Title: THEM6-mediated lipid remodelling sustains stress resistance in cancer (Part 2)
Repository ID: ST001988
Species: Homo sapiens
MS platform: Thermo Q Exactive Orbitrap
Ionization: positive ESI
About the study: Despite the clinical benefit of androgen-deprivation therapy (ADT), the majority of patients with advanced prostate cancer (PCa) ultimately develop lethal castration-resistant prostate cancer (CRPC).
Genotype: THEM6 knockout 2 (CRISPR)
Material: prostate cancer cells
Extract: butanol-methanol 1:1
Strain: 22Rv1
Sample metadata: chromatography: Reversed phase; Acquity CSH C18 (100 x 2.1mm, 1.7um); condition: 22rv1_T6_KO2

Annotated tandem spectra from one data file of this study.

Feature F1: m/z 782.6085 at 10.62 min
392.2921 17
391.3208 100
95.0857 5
Composition C45H85NO7P+; not identified further. Likely class: Glycerophospholipids.
Peak formulas, by exact mass: 95.0857 C7H11+; 391.3208 C25H43O3+; 392.2921 C20H43NO4P+

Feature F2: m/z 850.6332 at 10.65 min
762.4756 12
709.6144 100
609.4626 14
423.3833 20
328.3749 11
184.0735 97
Composition C49H89NO8P+; not identified further. Likely class: Glycerophospholipids.
Peak formulas, by exact mass: 184.0735 C5H15NO4P+; 423.3833 C27H51O3+; 609.4626 C36H66O5P+; 709.6144 C47H81O4+

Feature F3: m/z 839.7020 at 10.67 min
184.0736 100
SM 44:3;O2, C49H95N2O6P, [M+H]+; sphingomyelin by its class-specific fragments.
Peak formulas, by exact mass: 184.0736 C5H15NO4P+

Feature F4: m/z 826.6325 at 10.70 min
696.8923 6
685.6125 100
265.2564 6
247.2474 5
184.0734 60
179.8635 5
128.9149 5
Composition C47H89NO8P+; not identified further. Likely class: Glycerophospholipids.
Peak formulas, by exact mass: 184.0734 C5H15NO4P+; 685.6125 C45H81O4+

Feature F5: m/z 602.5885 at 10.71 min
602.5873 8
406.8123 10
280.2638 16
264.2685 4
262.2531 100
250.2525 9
Composition C40H76NO2+; not identified further. Likely class: Fatty Acyls.
Peak formulas, by exact mass: 250.2525 C17H32N+; 262.2531 C18H32N+; 264.2685 C18H34N+; 280.2638 C18H34NO+; 602.5873 C40H76NO2+ (precursor)

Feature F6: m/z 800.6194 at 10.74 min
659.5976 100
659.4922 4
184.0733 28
Composition C45H87NO8P+; not identified further. Likely class: Glycerophospholipids.
Peak formulas, by exact mass: 184.0733 C5H15NO4P+; 659.5976 C43H79O4+

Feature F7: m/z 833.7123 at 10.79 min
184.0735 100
Composition C47H98N2O7P+; not identified further.
Peak formulas, by exact mass: 184.0735 C5H15NO4P+

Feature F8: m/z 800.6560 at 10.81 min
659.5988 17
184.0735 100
Level 3: PC O-38:2 | C46H90NO7P | [M+H]+. Sum composition; the individual chains are not resolved.
Peak formulas, by exact mass: 184.0735 C5H15NO4P+; 659.5988 C43H79O4+

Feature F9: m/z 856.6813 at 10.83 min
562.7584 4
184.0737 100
Composition C49H95NO8P+; not identified further. Likely class: Glycerophospholipids.
Peak formulas, by exact mass: 184.0737 C5H15NO4P+

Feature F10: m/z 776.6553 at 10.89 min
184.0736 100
Lipid: PC O-36:0 (C44H90NO7P, [M+H]+).
Peak formulas, by exact mass: 184.0736 C5H15NO4P+

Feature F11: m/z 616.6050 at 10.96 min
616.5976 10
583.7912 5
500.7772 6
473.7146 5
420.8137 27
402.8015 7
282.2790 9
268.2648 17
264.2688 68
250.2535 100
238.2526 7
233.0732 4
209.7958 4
Cer 41:2;O2, C41H79NO3, [M+H-H2O]+; ceramide by its class-specific fragments. Sum composition; the individual chains are not resolved.
Peak formulas, by exact mass: 238.2526 C16H32N+; 250.2535 C17H32N+; 264.2688 C18H34N+; 268.2648 C17H34NO+; 282.2790 C18H36NO+; 616.5976 C41H78NO2+ (precursor)

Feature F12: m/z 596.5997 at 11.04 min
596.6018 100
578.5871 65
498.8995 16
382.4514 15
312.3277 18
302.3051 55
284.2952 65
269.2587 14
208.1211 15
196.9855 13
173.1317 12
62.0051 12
Composition C38H78NO3+; not identified further.
Peak formulas, by exact mass: 173.1317 C13H17+; 284.2952 C18H38NO+; 302.3051 C18H40NO2+; 312.3277 C20H42NO+; 578.5871 C38H76NO2+ loss of H2O; 596.6018 C38H78NO3+ (precursor)

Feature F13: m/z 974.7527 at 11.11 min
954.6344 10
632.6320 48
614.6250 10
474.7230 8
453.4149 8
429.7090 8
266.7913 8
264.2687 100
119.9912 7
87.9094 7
Likely formula C54H103NO13 ([M+H]+, ion C54H104NO13+). Likely class: Sphingolipids.
Peak formulas, by exact mass: 264.2687 C18H34N+; 614.6250 C42H80NO+; 632.6320 C42H82NO2+

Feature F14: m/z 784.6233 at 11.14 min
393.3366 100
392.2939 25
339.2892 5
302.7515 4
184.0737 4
Composition C45H87NO7P+; not identified further. Likely class: Glycerophospholipids.
Peak formulas, by exact mass: 184.0737 C5H15NO4P+; 339.2892 C21H39O3+; 393.3366 C25H45O3+

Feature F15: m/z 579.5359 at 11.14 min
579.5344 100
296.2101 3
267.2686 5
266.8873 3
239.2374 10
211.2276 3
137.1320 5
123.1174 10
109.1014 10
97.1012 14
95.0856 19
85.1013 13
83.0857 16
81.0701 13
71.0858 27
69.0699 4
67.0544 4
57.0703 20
Composition C37H71O4+; not identified further.
Peak formulas, by exact mass: 57.0703 C4H9+; 67.0544 C5H7+; 69.0699 C5H9+; 71.0858 C5H11+; 81.0701 C6H9+; 83.0857 C6H11+; 85.1013 C6H13+; 95.0856 C7H11+; 97.1012 C7H13+; 109.1014 C8H13+; 123.1174 C9H15+; 137.1320 C10H17+; 239.2374 C16H31O+; 267.2686 C18H35O+; 579.5344 C37H71O4+ (precursor)

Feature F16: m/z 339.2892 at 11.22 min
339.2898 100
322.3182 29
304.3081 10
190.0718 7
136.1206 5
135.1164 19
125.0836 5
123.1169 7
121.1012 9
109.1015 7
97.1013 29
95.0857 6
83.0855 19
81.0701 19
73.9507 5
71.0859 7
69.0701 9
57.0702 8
Lipid MG 18:1 (C21H40O4, [M+H-H2O]+); chains and positions are not fixed.
Peak formulas, by exact mass: 57.0702 C4H9+; 69.0701 C5H9+; 71.0859 C5H11+; 81.0701 C6H9+; 83.0855 C6H11+; 95.0857 C7H11+; 97.1013 C7H13+; 109.1015 C8H13+; 121.1012 C9H13+; 123.1169 C9H15+; 135.1164 C10H15+; 339.2898 C21H39O3+ (precursor)

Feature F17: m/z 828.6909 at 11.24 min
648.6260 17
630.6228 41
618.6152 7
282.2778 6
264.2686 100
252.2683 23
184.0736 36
Lipid HexCer 42:1;O3 (C48H93NO9, [M+H]+), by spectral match.
Peak formulas, by exact mass: 184.0736 C9H12O4+•; 252.2683 C17H34N+; 264.2686 C18H34N+

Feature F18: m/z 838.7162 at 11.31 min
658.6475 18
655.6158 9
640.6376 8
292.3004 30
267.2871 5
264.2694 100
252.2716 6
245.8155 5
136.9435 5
HexCer 18:1;O2/26:1, C50H95NO8, [M+H]+; hexosylceramide by its class-specific fragments.
Peak formulas, by exact mass: 264.2694 C18H34N+; 292.3004 C20H38N+

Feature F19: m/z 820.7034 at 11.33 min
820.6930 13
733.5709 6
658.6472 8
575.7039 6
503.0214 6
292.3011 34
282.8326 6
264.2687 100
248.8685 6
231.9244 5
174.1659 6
Likely formula C50H95NO8 ([M+H-H2O]+, ion C50H94NO7+). Likely class: Sphingolipids.
Peak formulas, by exact mass: 264.2687 C18H34N+; 292.3011 C20H38N+

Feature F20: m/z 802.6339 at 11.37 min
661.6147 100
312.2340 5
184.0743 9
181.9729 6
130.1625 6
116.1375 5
Composition C45H89NO8P+; not identified further. Likely class: Glycerophospholipids.
Peak formulas, by exact mass: 184.0743 C5H15NO4P+; 661.6147 C43H81O4+

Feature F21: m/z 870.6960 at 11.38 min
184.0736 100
[M+H]+ of PC 42:2, C50H96NO8P (rule-based lipid annotation).
Peak formulas, by exact mass: 184.0736 C5H15NO4P+

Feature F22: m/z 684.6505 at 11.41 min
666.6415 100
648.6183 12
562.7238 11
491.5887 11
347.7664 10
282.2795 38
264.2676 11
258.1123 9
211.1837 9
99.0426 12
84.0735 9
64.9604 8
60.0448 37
Likely formula C42H85NO5 ([M+H]+, ion C42H86NO5+). Likely class: Sphingolipids.
Peak formulas, by exact mass: 60.0448 C2H6NO+; 282.2795 C18H36NO+; 666.6415 C42H84NO4+ loss of H2O

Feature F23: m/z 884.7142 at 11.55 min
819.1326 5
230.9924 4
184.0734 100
Level 4: C51H99NO8P+.
Peak formulas, by exact mass: 184.0734 C5H15NO4P+

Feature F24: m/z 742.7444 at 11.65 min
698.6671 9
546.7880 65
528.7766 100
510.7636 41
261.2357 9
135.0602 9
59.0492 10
No confident match or formula.

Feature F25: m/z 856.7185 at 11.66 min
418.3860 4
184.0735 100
Level 3: PC O-42:2 | C50H98NO7P | [M+H]+.
Peak formulas, by exact mass: 184.0735 C5H15NO4P+

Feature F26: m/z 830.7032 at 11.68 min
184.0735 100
[M+H]+ of PC O-40:1, C48H96NO7P (rule-based lipid annotation).
Peak formulas, by exact mass: 184.0735 C5H15NO4P+

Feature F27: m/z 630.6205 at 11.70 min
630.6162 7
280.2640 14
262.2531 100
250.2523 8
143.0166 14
Composition C42H80NO2+; not identified further.
Peak formulas, by exact mass: 250.2523 C17H32N+; 262.2531 C18H32N+; 280.2640 C18H34NO+; 630.6162 C42H80NO2+ (precursor)

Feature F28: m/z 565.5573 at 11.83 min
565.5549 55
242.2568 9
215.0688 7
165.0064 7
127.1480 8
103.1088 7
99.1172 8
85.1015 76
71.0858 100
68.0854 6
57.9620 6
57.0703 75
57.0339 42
Tentative composition C37H73O3+. This ion alone may not settle the call.
Peak formulas, by exact mass: 57.0339 C3H5O+; 57.0703 C4H9+; 71.0858 C5H11+; 85.1015 C6H13+; 99.1172 C7H15+; 127.1480 C9H19+; 565.5549 C37H73O3+ (precursor)

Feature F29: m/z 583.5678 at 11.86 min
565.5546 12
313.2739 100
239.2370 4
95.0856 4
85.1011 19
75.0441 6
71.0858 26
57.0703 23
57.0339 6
Composition C37H75O4+; not identified further.
Peak formulas, by exact mass: 57.0339 C3H5O+; 57.0703 C4H9+; 71.0858 C5H11+; 75.0441 C3H7O2+; 85.1011 C6H13+; 95.0856 C7H11+; 239.2370 C16H31O+; 313.2739 C19H37O3+; 565.5546 C37H73O3+ loss of H2O
